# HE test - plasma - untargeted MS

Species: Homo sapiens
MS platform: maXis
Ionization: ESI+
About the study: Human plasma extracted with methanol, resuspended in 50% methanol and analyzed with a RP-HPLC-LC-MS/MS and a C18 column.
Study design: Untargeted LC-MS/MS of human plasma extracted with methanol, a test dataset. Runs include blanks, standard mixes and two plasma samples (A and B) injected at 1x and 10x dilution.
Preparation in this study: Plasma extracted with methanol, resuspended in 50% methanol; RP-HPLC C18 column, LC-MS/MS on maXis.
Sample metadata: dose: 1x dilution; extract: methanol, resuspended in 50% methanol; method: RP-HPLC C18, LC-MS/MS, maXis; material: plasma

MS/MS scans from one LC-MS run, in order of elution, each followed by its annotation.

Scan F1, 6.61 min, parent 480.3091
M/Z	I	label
95.0864	6	C7H11+
123.0416	8
193.0860	4	C11H13O3+
237.1102	4
265.2543	7
308.2947	14	C20H38NO+ (loss of C3H9O6P)
309.3030	7
339.2891	100	C21H39O3+ (loss of C2H8NO4P)
340.2919	29
341.2959	5
Which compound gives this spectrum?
LPE 18:1, C23H46NO7P, [M+H]+; lysophosphatidylethanolamine by its class-specific fragments.

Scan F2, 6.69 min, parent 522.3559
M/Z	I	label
86.0968	5	C5H12N+
104.1072	24	C5H14NO+
124.9999	7	C2H6O4P+
184.0734	100	C5H15NO4P+
185.0767	7
258.1106	2
339.2890	4
504.3450	4	C26H51NO6P+ (loss of H2O)
522.3553	14	precursor
Best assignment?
Level 3: LPC 18:1 | C26H52NO7P | [M+H]+. Double-bond position and branching are not determined.

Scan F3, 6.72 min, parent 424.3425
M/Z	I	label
85.0287	93	C4H5O2+
107.0856	9	C8H11+
109.1025	7
123.0807	10
144.1016	19	C7H14NO2+
181.0845	8
209.0777	7
237.1116	11
263.2364	7	C18H31O+ (loss of C7H15NO3)
424.3414	100	precursor
Annotation?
The ion is C25H46NO4+.

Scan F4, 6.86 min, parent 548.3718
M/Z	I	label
104.1066	34	C5H14NO+
123.0430	5
124.9996	7	C2H6O4P+
184.0733	100	C5H15NO4P+
185.0773	7
193.0834	4
197.0791	5
209.0775	7
530.3644	6
548.3708	23	precursor
Best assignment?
LPC 20:2, C28H54NO7P, [M+H]+; lysophosphatidylcholine by its class-specific fragments. The chain is known only by its carbons and double bonds.

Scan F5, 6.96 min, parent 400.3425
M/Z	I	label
85.0289	100	C4H5O2+
97.0645	12	C6H9O+
123.0430	22
123.0813	13
137.0596	18
144.1054	13
197.0781	26
255.1177	12
341.2657	27
400.3414	95	precursor
Best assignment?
The ion is C23H46NO4+.

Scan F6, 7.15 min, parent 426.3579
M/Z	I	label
85.0288	70	C4H5O2+
121.1021	8	C9H13+
123.0415	14
123.0800	8
144.1019	19	C7H14NO2+
179.1068	7	C11H15O2+
181.0838	8
209.0763	8
367.2842	11	C22H39O4+ (loss of C3H9N)
426.3572	100	precursor
Annotation?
acylcarnitine; CAR 18:1; C25H47NO4; [M+H]+.

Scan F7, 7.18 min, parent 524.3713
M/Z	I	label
86.0968	5	C5H12N+
104.1071	22	C5H14NO+
124.9999	6	C2H6O4P+
184.0734	100	C5H15NO4P+
185.0768	7
258.1103	3
341.3054	4
506.3605	4
524.3705	16	precursor
What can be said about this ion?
[M+H]+ of LPC 18:0, C26H54NO7P (rule-based lipid annotation).

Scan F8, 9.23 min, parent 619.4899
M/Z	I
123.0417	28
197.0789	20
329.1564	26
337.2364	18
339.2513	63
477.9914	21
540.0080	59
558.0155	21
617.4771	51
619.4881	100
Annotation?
Unknown.

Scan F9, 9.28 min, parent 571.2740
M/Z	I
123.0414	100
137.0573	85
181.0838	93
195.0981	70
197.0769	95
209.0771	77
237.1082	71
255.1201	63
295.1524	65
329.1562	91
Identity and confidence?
No annotation.

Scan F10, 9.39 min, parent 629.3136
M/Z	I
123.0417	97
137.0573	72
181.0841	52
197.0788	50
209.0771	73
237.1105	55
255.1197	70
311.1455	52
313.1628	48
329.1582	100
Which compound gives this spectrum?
Unassigned.

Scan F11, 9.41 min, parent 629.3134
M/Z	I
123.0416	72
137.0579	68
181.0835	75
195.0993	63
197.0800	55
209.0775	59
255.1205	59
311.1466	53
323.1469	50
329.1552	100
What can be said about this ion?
Not annotated.

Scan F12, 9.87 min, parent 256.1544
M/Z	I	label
95.0852	12	C7H11+ (loss of C6H11NO4)
97.0646	8	C6H9O+ (loss of C7H13NO3)
98.0622	9
109.1013	21	C8H13+ (loss of C5H9NO4)
123.0798	17
133.1020	8	C10H13+ (loss of C3H9NO4)
137.0959	100	C9H13O+ (loss of C4H9NO3)
138.0985	8
139.0759	21	C8H11O2+ (loss of C5H11NO2)
179.1067	23	C11H15O2+ (loss of C2H7NO2)
Identity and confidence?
The ion is C13H22NO4+.

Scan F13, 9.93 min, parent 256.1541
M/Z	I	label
95.0861	12	C7H11+ (loss of C6H11NO4)
97.0643	10	C6H9O+ (loss of C7H13NO3)
98.0603	8	C5H8NO+ (loss of C8H14O3)
109.1014	17	C8H13+ (loss of C5H9NO4)
121.1010	10	C9H13+ (loss of C4H9NO4)
123.0785	20
137.0959	100	C9H13O+ (loss of C4H9NO3)
138.0987	14
139.0752	25	C8H11O2+ (loss of C5H11NO2)
179.1068	18	C11H15O2+ (loss of C2H7NO2)
Best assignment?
The ion is C13H22NO4+.

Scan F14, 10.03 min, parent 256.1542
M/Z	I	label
95.0857	25	C7H11+ (loss of C6H11NO4)
97.0654	17	C6H9O+ (loss of C7H13NO3)
98.0594	10	C5H8NO+ (loss of C8H14O3)
109.1011	17	C8H13+ (loss of C5H9NO4)
119.0855	11	C9H11+ (loss of C4H11NO4)
123.0798	16
137.0962	100	C9H13O+ (loss of C4H9NO3)
139.0759	18	C8H11O2+ (loss of C5H11NO2)
149.0972	10
179.1060	21	C11H15O2+ (loss of C2H7NO2)
What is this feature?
The ion is C13H22NO4+.

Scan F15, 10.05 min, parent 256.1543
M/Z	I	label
95.0862	11	C7H11+ (loss of C6H11NO4)
97.0653	14	C6H9O+ (loss of C7H13NO3)
98.0613	7
109.1011	12	C8H13+ (loss of C5H9NO4)
111.0446	7	C6H7O2+ (loss of C7H15NO2)
121.1014	9	C9H13+ (loss of C4H9NO4)
123.0805	22
137.0957	100	C9H13O+ (loss of C4H9NO3)
139.0750	21	C8H11O2+ (loss of C5H11NO2)
179.1066	16	C11H15O2+ (loss of C2H7NO2)
Identity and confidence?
The ion is C13H22NO4+.

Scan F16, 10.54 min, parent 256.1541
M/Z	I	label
95.0860	13	C7H11+ (loss of C6H11NO4)
97.0651	12	C6H9O+ (loss of C7H13NO3)
109.1021	17	C8H13+ (loss of C5H9NO4)
122.0722	11	C8H10O+•
123.0812	24
135.0807	7	C9H11O+ (loss of C4H11NO3)
137.0959	100	C9H13O+ (loss of C4H9NO3)
138.0978	9
139.0755	24	C8H11O2+ (loss of C5H11NO2)
179.1059	18	C11H15O2+ (loss of C2H7NO2)
What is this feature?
The ion is C13H22NO4+.

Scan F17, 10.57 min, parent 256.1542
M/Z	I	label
95.0860	15	C7H11+ (loss of C6H11NO4)
97.0647	18	C6H9O+ (loss of C7H13NO3)
98.0621	8
109.1020	22	C8H13+ (loss of C5H9NO4)
122.0728	8
123.0799	13
137.0959	100	C9H13O+ (loss of C4H9NO3)
138.0970	10
139.0739	20
179.1072	19	C11H15O2+ (loss of C2H7NO2)
Best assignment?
The ion is C13H22NO4+.

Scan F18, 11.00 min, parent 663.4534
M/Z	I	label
383.1427	9
439.2032	37	C26H32O4P+
440.2085	8
495.2664	100	C30H40O4P+ (loss of C12H24)
496.2695	35
551.3278	65	C34H48O4P+ (loss of C8H16)
552.3319	24
607.3893	34	C38H56O4P+ (loss of C4H8)
608.3938	14
663.4537	13	precursor
Which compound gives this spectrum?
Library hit: Tris(2,4-di-tert-butylphenyl)phosphate; C42H63O4P; [M+H]+; CC(C)(C)c1ccc(OP(=O)(Oc2ccc(C(C)(C)C)cc2C(C)(C)C)Oc2ccc(C(C)(C)C)cc2C(C)(C)C)c(C(C)(C)C)c1.

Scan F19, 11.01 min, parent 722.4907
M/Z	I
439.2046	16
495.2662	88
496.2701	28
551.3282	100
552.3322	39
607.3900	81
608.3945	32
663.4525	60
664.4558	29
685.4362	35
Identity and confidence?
Unknown.

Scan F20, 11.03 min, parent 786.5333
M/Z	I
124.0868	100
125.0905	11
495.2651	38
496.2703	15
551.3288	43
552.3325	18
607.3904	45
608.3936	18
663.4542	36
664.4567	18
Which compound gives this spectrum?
Unknown.

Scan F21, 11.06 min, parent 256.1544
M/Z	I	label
95.0854	15	C7H11+ (loss of C6H11NO4)
97.0643	19	C6H9O+ (loss of C7H13NO3)
109.1003	19	C8H13+ (loss of C5H9NO4)
121.1006	15	C9H13+ (loss of C4H9NO4)
122.0726	7
123.0793	21
137.0960	100	C9H13O+ (loss of C4H9NO3)
139.0759	26	C8H11O2+ (loss of C5H11NO2)
161.0963	7	C11H13O+ (loss of C2H9NO3)
179.1070	15	C11H15O2+ (loss of C2H7NO2)
Identity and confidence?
The ion is C13H22NO4+.

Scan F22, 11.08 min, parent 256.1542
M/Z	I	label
95.0850	21	C7H11+ (loss of C6H11NO4)
97.0666	9
98.0609	10	C5H8NO+ (loss of C8H14O3)
99.0436	9	C5H7O2+ (loss of C8H15NO2)
109.1007	12	C8H13+ (loss of C5H9NO4)
121.0985	9
123.0802	25
137.0957	100	C9H13O+ (loss of C4H9NO3)
139.0758	25	C8H11O2+ (loss of C5H11NO2)
179.1062	20	C11H15O2+ (loss of C2H7NO2)
Best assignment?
The ion is C13H22NO4+.
